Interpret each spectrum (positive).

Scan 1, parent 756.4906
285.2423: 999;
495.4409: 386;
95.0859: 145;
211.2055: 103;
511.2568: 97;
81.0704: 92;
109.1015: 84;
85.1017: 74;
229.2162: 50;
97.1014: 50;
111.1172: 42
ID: Lipid: SQDG 14:0_14:0 (C37H70O12S, [M+NH4]+). Branching and the place of the chain on the backbone are not determined. RT = 5.6 min.
Peak formulas, by exact mass: m/z 81.0704 C6H9+ | m/z 85.1017 C6H13+ | m/z 95.0859 C7H11+ | m/z 97.1014 C7H13+ | m/z 109.1015 C8H13+ | m/z 111.1172 C8H15+ | m/z 211.2055 C14H27O+ | m/z 229.2162 C14H29O2+ | m/z 285.2423 C17H33O3+ | m/z 495.4409 C31H59O4+ | m/z 511.2568 C23H43O10S+

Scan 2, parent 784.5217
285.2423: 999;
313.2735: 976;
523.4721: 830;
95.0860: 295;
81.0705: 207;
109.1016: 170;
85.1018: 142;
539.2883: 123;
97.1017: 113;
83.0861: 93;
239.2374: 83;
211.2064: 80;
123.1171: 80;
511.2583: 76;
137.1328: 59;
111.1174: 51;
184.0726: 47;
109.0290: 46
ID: Head-group and chain ions give sulfoquinovosyldiacylglycerol: SQDG 14:0_16:0, C39H74O12S, [M+NH4]+. The spectrum gives chain length, not branching or attachment site. RT = 5.6 min.
Peak formulas, by exact mass: m/z 81.0705 C6H9+ | m/z 83.0861 C6H11+ | m/z 85.1018 C6H13+ | m/z 95.0860 C7H11+ | m/z 97.1017 C7H13+ | m/z 109.0290 C6H5O2+ | m/z 109.1016 C8H13+ | m/z 111.1174 C8H15+ | m/z 123.1171 C9H15+ | m/z 137.1328 C10H17+ | m/z 211.2064 C14H27O+ | m/z 239.2374 C16H31O+ | m/z 285.2423 C17H33O3+ | m/z 313.2735 C19H37O3+ | m/z 511.2583 C23H43O10S+ | m/z 523.4721 C33H63O4+ | m/z 539.2883 C25H47O10S+

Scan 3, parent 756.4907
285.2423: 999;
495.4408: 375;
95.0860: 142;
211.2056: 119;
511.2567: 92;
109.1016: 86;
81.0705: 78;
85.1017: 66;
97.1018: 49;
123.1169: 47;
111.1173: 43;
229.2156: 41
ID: Head-group and chain ions give sulfoquinovosyldiacylglycerol: SQDG 14:0_14:0, C37H70O12S, [M+NH4]+. RT = 5.7 min.
Peak formulas, by exact mass: m/z 81.0705 C6H9+ | m/z 85.1017 C6H13+ | m/z 95.0860 C7H11+ | m/z 97.1018 C7H13+ | m/z 109.1016 C8H13+ | m/z 111.1173 C8H15+ | m/z 123.1169 C9H15+ | m/z 211.2056 C14H27O+ | m/z 229.2156 C14H29O2+ | m/z 285.2423 C17H33O3+ | m/z 495.4408 C31H59O4+ | m/z 511.2567 C23H43O10S+

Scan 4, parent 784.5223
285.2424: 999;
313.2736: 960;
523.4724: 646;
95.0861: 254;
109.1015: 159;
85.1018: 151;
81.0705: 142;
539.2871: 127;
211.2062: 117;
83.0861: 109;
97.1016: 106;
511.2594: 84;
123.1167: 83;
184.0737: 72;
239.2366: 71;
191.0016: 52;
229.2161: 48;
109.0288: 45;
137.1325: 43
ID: sulfoquinovosyldiacylglycerol; SQDG 14:0_16:0; C39H74O12S; [M+NH4]+. Branching and the place of the chain on the backbone are not determined. RT = 5.7 min.
Peak formulas, by exact mass: m/z 81.0705 C6H9+ | m/z 83.0861 C6H11+ | m/z 85.1018 C6H13+ | m/z 95.0861 C7H11+ | m/z 97.1016 C7H13+ | m/z 109.0288 C6H5O2+ | m/z 109.1015 C8H13+ | m/z 123.1167 C9H15+ | m/z 137.1325 C10H17+ | m/z 191.0016 C6H7O5S+ | m/z 211.2062 C14H27O+ | m/z 229.2161 C14H29O2+ | m/z 239.2366 C16H31O+ | m/z 285.2424 C17H33O3+ | m/z 313.2736 C19H37O3+ | m/z 511.2594 C23H43O10S+ | m/z 523.4724 C33H63O4+ | m/z 539.2871 C25H47O10S+

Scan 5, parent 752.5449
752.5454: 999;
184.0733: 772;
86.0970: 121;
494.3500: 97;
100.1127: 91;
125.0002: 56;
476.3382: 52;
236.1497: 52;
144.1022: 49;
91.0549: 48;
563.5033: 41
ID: DGTS 36:8, C46H73NO7, [M+H]+; DGTS or DGTA betaine lipid by its class-specific fragments. RT = 5.7 min.
Peak formulas, by exact mass: m/z 91.0549 C7H7+ | m/z 100.1127 C6H14N+ | m/z 144.1022 C7H14NO2+ | m/z 236.1497 C10H22NO5+ | m/z 476.3382 C28H46NO5+ | m/z 494.3500 C28H48NO6+ | m/z 563.5033 C36H67O4+ | m/z 752.5454 precursor

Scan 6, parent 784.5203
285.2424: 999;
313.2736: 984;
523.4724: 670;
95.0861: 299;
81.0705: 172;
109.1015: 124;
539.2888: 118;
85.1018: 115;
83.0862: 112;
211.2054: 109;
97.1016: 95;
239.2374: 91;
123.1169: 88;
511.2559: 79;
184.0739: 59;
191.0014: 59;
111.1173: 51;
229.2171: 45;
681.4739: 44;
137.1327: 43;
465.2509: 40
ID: Fragments are those of a sulfoquinovosyldiacylglycerol. Mass fits SQDG 14:0_16:0, C39H74O12S, as [M+NH4]+. RT = 5.7 min.
Peak formulas, by exact mass: m/z 81.0705 C6H9+ | m/z 83.0862 C6H11+ | m/z 85.1018 C6H13+ | m/z 95.0861 C7H11+ | m/z 97.1016 C7H13+ | m/z 109.1015 C8H13+ | m/z 111.1173 C8H15+ | m/z 123.1169 C9H15+ | m/z 137.1327 C10H17+ | m/z 191.0014 C6H7O5S+ | m/z 211.2054 C14H27O+ | m/z 229.2171 C14H29O2+ | m/z 239.2374 C16H31O+ | m/z 285.2424 C17H33O3+ | m/z 313.2736 C19H37O3+ | m/z 465.2509 C22H41O8S+ | m/z 511.2559 C23H43O10S+ | m/z 523.4724 C33H63O4+ | m/z 539.2888 C25H47O10S+

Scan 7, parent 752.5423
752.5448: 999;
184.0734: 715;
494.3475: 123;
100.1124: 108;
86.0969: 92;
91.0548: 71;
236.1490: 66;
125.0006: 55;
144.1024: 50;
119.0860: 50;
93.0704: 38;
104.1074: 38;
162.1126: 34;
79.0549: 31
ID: [M+H]+ of DGTS 36:8, C46H73NO7 (rule-based lipid annotation). RT = 5.7 min.
Peak formulas, by exact mass: m/z 79.0549 C6H7+ | m/z 91.0548 C7H7+ | m/z 93.0704 C7H9+ | m/z 100.1124 C6H14N+ | m/z 119.0860 C9H11+ | m/z 144.1024 C7H14NO2+ | m/z 162.1126 C7H16NO3+ | m/z 236.1490 C10H22NO5+ | m/z 494.3475 C28H48NO6+ | m/z 752.5448 precursor

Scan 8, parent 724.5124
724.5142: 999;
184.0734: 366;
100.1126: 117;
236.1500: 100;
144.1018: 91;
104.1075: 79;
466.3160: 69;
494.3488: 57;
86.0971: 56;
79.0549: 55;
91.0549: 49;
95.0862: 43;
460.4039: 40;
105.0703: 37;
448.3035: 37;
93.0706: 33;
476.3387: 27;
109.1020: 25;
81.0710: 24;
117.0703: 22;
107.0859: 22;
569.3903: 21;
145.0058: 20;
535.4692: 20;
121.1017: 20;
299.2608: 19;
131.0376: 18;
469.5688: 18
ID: Fragments are those of a DGTS or DGTA betaine lipid. Mass fits DGTS 34:8, C44H69NO7, as [M+H]+. RT = 5.8 min.
Peak formulas, by exact mass: m/z 79.0549 C6H7+ | m/z 81.0710 C6H9+ | m/z 91.0549 C7H7+ | m/z 93.0706 C7H9+ | m/z 95.0862 C7H11+ | m/z 100.1126 C6H14N+ | m/z 105.0703 C8H9+ | m/z 107.0859 C8H11+ | m/z 109.1020 C8H13+ | m/z 117.0703 C9H9+ | m/z 121.1017 C9H13+ | m/z 144.1018 C7H14NO2+ | m/z 236.1500 C10H22NO5+ | m/z 299.2608 C18H35O3+ | m/z 460.4039 C26H54NO5+ | m/z 466.3160 C26H44NO6+ | m/z 476.3387 C28H46NO5+ | m/z 494.3488 C28H48NO6+ | m/z 724.5142 precursor

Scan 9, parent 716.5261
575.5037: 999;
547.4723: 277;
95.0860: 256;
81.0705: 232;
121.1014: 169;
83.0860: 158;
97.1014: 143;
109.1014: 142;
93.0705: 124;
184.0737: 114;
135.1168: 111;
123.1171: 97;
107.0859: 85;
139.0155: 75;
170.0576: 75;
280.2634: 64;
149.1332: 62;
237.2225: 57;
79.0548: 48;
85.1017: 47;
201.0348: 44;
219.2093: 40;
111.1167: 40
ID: Composition C39H75NO8P+; not identified further. Likely class: Glycerophospholipids. (p = 1.00). RT = 5.8 min.
Peak formulas, by exact mass: m/z 79.0548 C6H7+ | m/z 81.0705 C6H9+ | m/z 83.0860 C6H11+ | m/z 85.1017 C6H13+ | m/z 93.0705 C7H9+ | m/z 95.0860 C7H11+ | m/z 97.1014 C7H13+ | m/z 107.0859 C8H11+ | m/z 109.1014 C8H13+ | m/z 111.1167 C8H15+ | m/z 121.1014 C9H13+ | m/z 123.1171 C9H15+ | m/z 135.1168 C10H15+ | m/z 139.0155 C3H8O4P+ | m/z 149.1332 C11H17+ | m/z 170.0576 C4H13NO4P+ | m/z 184.0737 C5H15NO4P+ | m/z 237.2225 C16H29O+ | m/z 280.2634 C18H34NO+ | m/z 547.4723 C35H63O4+ | m/z 575.5037 C37H67O4+

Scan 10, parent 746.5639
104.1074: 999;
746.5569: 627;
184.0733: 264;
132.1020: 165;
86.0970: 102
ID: Ion C44H76NO8+, likely [M+H]+ of C44H75NO8; structure open. Likely class: Glycerolipids. (p = 0.91). RT = 5.9 min.
Peak formulas, by exact mass: m/z 86.0970 C5H12N+ | m/z 104.1074 C5H14NO+ | m/z 132.1020 C6H14NO2+ | m/z 184.0733 C9H12O4+• | m/z 746.5569 precursor

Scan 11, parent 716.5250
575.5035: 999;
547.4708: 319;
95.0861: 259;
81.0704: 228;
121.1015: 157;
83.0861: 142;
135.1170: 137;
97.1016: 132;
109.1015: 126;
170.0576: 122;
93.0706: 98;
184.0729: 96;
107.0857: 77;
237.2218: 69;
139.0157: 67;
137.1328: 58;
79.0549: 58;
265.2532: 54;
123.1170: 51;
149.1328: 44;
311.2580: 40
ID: Composition C39H75NO8P+; not identified further. Likely class: Glycerophospholipids. (p = 1.00). RT = 5.9 min.
Peak formulas, by exact mass: m/z 79.0549 C6H7+ | m/z 81.0704 C6H9+ | m/z 83.0861 C6H11+ | m/z 93.0706 C7H9+ | m/z 95.0861 C7H11+ | m/z 97.1016 C7H13+ | m/z 107.0857 C8H11+ | m/z 109.1015 C8H13+ | m/z 121.1015 C9H13+ | m/z 123.1170 C9H15+ | m/z 135.1170 C10H15+ | m/z 137.1328 C10H17+ | m/z 139.0157 C3H8O4P+ | m/z 149.1328 C11H17+ | m/z 170.0576 C4H13NO4P+ | m/z 184.0729 C5H15NO4P+ | m/z 237.2218 C16H29O+ | m/z 265.2532 C18H33O+ | m/z 311.2580 C19H35O3+ | m/z 547.4708 C35H63O4+ | m/z 575.5035 C37H67O4+

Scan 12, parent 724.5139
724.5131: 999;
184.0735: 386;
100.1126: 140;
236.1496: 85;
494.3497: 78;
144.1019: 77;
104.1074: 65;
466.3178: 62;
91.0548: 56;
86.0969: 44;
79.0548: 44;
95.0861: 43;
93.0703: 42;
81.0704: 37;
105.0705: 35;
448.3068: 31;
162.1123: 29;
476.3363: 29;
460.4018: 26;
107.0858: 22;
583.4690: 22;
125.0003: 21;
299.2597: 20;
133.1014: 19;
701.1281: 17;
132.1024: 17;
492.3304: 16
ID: Fragments are those of a DGTS or DGTA betaine lipid. Mass fits DGTS 34:8, C44H69NO7, as [M+H]+. Sum composition; the individual chains are not resolved. RT = 5.9 min.
Peak formulas, by exact mass: m/z 79.0548 C6H7+ | m/z 81.0704 C6H9+ | m/z 91.0548 C7H7+ | m/z 93.0703 C7H9+ | m/z 95.0861 C7H11+ | m/z 100.1126 C6H14N+ | m/z 105.0705 C8H9+ | m/z 107.0858 C8H11+ | m/z 132.1024 C6H14NO2+ | m/z 133.1014 C10H13+ | m/z 144.1019 C7H14NO2+ | m/z 162.1123 C7H16NO3+ | m/z 236.1496 C10H22NO5+ | m/z 299.2597 C18H35O3+ | m/z 448.3068 C26H42NO5+ | m/z 460.4018 C26H54NO5+ | m/z 466.3178 C26H44NO6+ | m/z 476.3363 C28H46NO5+ | m/z 494.3497 C28H48NO6+ | m/z 724.5131 precursor

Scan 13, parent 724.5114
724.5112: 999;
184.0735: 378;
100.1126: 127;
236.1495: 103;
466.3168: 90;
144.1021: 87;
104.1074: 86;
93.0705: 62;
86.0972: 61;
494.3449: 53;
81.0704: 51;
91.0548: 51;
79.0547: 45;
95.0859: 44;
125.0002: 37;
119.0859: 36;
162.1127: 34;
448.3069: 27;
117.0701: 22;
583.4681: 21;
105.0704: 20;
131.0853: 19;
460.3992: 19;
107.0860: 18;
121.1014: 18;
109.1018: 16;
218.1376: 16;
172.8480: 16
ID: Fragments are those of a DGTS or DGTA betaine lipid. Mass fits DGTS 34:8, C44H69NO7, as [M+H]+. RT = 5.9 min.
Peak formulas, by exact mass: m/z 79.0547 C6H7+ | m/z 81.0704 C6H9+ | m/z 91.0548 C7H7+ | m/z 93.0705 C7H9+ | m/z 95.0859 C7H11+ | m/z 100.1126 C6H14N+ | m/z 105.0704 C8H9+ | m/z 107.0860 C8H11+ | m/z 109.1018 C8H13+ | m/z 117.0701 C9H9+ | m/z 119.0859 C9H11+ | m/z 121.1014 C9H13+ | m/z 131.0853 C10H11+ | m/z 144.1021 C7H14NO2+ | m/z 162.1127 C7H16NO3+ | m/z 236.1495 C10H22NO5+ | m/z 448.3069 C26H42NO5+ | m/z 460.3992 C26H54NO5+ | m/z 466.3168 C26H44NO6+ | m/z 724.5112 precursor

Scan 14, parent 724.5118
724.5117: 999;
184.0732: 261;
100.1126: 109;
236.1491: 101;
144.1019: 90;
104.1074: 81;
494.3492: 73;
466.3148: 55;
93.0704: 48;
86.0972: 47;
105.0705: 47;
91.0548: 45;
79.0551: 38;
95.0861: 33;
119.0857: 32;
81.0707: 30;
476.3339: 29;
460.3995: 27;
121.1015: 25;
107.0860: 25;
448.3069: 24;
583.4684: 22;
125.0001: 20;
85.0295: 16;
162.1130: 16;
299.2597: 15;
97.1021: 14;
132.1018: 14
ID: Fragments are those of a DGTS or DGTA betaine lipid. Mass fits DGTS 34:8, C44H69NO7, as [M+H]+. RT = 6.0 min.
Peak formulas, by exact mass: m/z 79.0551 C6H7+ | m/z 81.0707 C6H9+ | m/z 85.0295 C4H5O2+ | m/z 91.0548 C7H7+ | m/z 93.0704 C7H9+ | m/z 95.0861 C7H11+ | m/z 97.1021 C7H13+ | m/z 100.1126 C6H14N+ | m/z 105.0705 C8H9+ | m/z 107.0860 C8H11+ | m/z 119.0857 C9H11+ | m/z 121.1015 C9H13+ | m/z 132.1018 C6H14NO2+ | m/z 144.1019 C7H14NO2+ | m/z 162.1130 C7H16NO3+ | m/z 236.1491 C10H22NO5+ | m/z 299.2597 C18H35O3+ | m/z 448.3069 C26H42NO5+ | m/z 460.3995 C26H54NO5+ | m/z 494.3492 C28H48NO6+ | m/z 724.5117 precursor

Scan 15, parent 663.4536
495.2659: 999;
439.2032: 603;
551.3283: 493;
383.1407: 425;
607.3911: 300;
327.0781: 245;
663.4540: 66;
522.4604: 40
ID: Tris(2,4-di-tert-butylphenyl)phosphate, C42H63O4P, [M+H]+, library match (level 2). SMILES CC(C)(C)c1ccc(OP(=O)(Oc2ccc(C(C)(C)C)cc2C(C)(C)C)Oc2ccc(C(C)(C)C)cc2C(C)(C)C)c(C(C)(C)C)c1. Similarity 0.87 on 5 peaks. RT = 6.1 min.
Peak formulas, by exact mass: m/z 383.1407 C22H24O4P+ | m/z 439.2032 C26H32O4P+ | m/z 495.2659 C30H40O4P+ | m/z 551.3283 C34H48O4P+ | m/z 607.3911 C38H56O4P+ loss of C4H8 | m/z 663.4540 precursor

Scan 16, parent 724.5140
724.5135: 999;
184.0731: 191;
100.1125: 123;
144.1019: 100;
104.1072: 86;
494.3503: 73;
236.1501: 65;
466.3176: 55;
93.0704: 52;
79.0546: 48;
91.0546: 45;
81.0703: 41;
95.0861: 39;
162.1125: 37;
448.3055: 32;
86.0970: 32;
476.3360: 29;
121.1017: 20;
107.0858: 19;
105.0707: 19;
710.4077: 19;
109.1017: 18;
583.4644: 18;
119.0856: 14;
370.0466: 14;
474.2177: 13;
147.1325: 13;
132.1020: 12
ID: Level 3: DGTS 34:8 | C44H69NO7 | [M+H]+. RT = 6.1 min.
Peak formulas, by exact mass: m/z 79.0546 C6H7+ | m/z 81.0703 C6H9+ | m/z 91.0546 C7H7+ | m/z 93.0704 C7H9+ | m/z 95.0861 C7H11+ | m/z 100.1125 C6H14N+ | m/z 105.0707 C8H9+ | m/z 107.0858 C8H11+ | m/z 109.1017 C8H13+ | m/z 119.0856 C9H11+ | m/z 121.1017 C9H13+ | m/z 132.1020 C6H14NO2+ | m/z 144.1019 C7H14NO2+ | m/z 162.1125 C7H16NO3+ | m/z 236.1501 C10H22NO5+ | m/z 448.3055 C26H42NO5+ | m/z 466.3176 C26H44NO6+ | m/z 476.3360 C28H46NO5+ | m/z 494.3503 C28H48NO6+ | m/z 724.5135 precursor

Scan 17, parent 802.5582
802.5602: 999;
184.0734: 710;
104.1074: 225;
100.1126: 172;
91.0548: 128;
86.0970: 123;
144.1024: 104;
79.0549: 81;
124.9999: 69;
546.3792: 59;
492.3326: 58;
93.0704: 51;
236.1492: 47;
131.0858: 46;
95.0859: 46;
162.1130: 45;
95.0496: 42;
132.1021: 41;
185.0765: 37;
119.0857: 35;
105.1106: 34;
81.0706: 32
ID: [M+H]+ of DGTS 40:11, C50H75NO7 (rule-based lipid annotation). RT = 6.1 min.
Peak formulas, by exact mass: m/z 79.0549 C6H7+ | m/z 81.0706 C6H9+ | m/z 91.0548 C7H7+ | m/z 93.0704 C7H9+ | m/z 95.0496 C6H7O+ | m/z 95.0859 C7H11+ | m/z 100.1126 C6H14N+ | m/z 119.0857 C9H11+ | m/z 131.0858 C10H11+ | m/z 132.1021 C6H14NO2+ | m/z 144.1024 C7H14NO2+ | m/z 162.1130 C7H16NO3+ | m/z 236.1492 C10H22NO5+ | m/z 492.3326 C28H46NO6+ | m/z 546.3792 C32H52NO6+ | m/z 802.5602 precursor

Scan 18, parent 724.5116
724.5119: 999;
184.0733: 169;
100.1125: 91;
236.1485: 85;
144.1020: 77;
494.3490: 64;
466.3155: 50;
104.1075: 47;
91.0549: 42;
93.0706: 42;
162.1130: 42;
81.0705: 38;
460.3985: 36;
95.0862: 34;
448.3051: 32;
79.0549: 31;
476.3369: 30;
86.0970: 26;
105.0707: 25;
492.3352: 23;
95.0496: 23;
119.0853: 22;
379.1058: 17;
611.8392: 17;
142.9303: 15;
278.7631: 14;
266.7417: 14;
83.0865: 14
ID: Level 3: DGTS 34:8 | C44H69NO7 | [M+H]+. RT = 6.1 min.
Peak formulas, by exact mass: m/z 79.0549 C6H7+ | m/z 81.0705 C6H9+ | m/z 83.0865 C6H11+ | m/z 91.0549 C7H7+ | m/z 93.0706 C7H9+ | m/z 95.0496 C6H7O+ | m/z 95.0862 C7H11+ | m/z 100.1125 C6H14N+ | m/z 105.0707 C8H9+ | m/z 119.0853 C9H11+ | m/z 144.1020 C7H14NO2+ | m/z 162.1130 C7H16NO3+ | m/z 448.3051 C26H42NO5+ | m/z 466.3155 C26H44NO6+ | m/z 476.3369 C28H46NO5+ | m/z 492.3352 C28H46NO6+ | m/z 494.3490 C28H48NO6+ | m/z 724.5119 precursor

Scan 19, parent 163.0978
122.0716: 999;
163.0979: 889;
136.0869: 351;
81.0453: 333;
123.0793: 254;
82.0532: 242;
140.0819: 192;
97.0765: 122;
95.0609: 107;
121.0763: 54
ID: Composition C8H11N4+; not identified further. (p = 1.00). RT = 6.2 min.
Peak formulas, by exact mass: m/z 81.0453 C4H5N2+ loss of C4H6N2 | m/z 95.0609 C5H7N2+ loss of C3H4N2 | m/z 97.0765 C5H9N2+ loss of C3H2N2 | m/z 121.0763 C7H9N2+ loss of CH2N2 | m/z 122.0716 C6H8N3+ loss of C2H3N | m/z 123.0793 C6H9N3+• | m/z 136.0869 C7H10N3+ loss of HCN | m/z 163.0979 precursor

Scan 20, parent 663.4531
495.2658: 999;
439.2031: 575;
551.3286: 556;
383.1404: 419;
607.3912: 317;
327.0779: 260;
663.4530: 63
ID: Tris(2,4-di-tert-butylphenyl)phosphate, C42H63O4P, [M+H]+, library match (level 2). SMILES CC(C)(C)c1ccc(OP(=O)(Oc2ccc(C(C)(C)C)cc2C(C)(C)C)Oc2ccc(C(C)(C)C)cc2C(C)(C)C)c(C(C)(C)C)c1 Isomers are not excluded. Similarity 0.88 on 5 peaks. RT = 6.2 min.
Peak formulas, by exact mass: m/z 383.1404 C22H24O4P+ | m/z 439.2031 C26H32O4P+ | m/z 495.2658 C30H40O4P+ | m/z 551.3286 C34H48O4P+ | m/z 607.3912 C38H56O4P+ loss of C4H8 | m/z 663.4530 precursor

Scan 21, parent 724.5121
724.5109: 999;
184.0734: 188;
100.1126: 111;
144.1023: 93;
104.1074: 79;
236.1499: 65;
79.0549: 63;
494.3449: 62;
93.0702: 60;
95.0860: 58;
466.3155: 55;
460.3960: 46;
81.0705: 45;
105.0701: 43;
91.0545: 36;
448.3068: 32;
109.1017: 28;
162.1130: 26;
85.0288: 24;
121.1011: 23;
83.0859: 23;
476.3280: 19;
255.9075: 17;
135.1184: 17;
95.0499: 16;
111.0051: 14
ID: Level 3: DGTS 34:8 | C44H69NO7 | [M+H]+. RT = 6.2 min.
Peak formulas, by exact mass: m/z 79.0549 C6H7+ | m/z 81.0705 C6H9+ | m/z 83.0859 C6H11+ | m/z 85.0288 C4H5O2+ | m/z 91.0545 C7H7+ | m/z 93.0702 C7H9+ | m/z 95.0499 C6H7O+ | m/z 95.0860 C7H11+ | m/z 100.1126 C6H14N+ | m/z 105.0701 C8H9+ | m/z 109.1017 C8H13+ | m/z 121.1011 C9H13+ | m/z 144.1023 C7H14NO2+ | m/z 162.1130 C7H16NO3+ | m/z 236.1499 C10H22NO5+ | m/z 448.3068 C26H42NO5+ | m/z 460.3960 C33H50N+ | m/z 466.3155 C26H44NO6+ | m/z 724.5109 precursor

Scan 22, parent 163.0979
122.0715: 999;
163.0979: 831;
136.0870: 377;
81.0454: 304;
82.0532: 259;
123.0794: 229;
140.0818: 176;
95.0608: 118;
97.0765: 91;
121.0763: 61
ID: Composition C8H11N4+; not identified further. (p = 1.00). RT = 6.3 min.
Peak formulas, by exact mass: m/z 81.0454 C4H5N2+ loss of C4H6N2 | m/z 95.0608 C5H7N2+ loss of C3H4N2 | m/z 97.0765 C5H9N2+ loss of C3H2N2 | m/z 121.0763 C7H9N2+ loss of CH2N2 | m/z 122.0715 C6H8N3+ loss of C2H3N | m/z 123.0794 C6H9N3+• | m/z 136.0870 C7H10N3+ loss of HCN | m/z 163.0979 precursor

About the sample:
Acquired on: Q Exactive
Study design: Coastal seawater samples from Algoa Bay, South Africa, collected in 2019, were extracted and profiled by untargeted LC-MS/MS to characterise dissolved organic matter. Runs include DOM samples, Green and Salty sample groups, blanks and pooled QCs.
Run type: blank
Data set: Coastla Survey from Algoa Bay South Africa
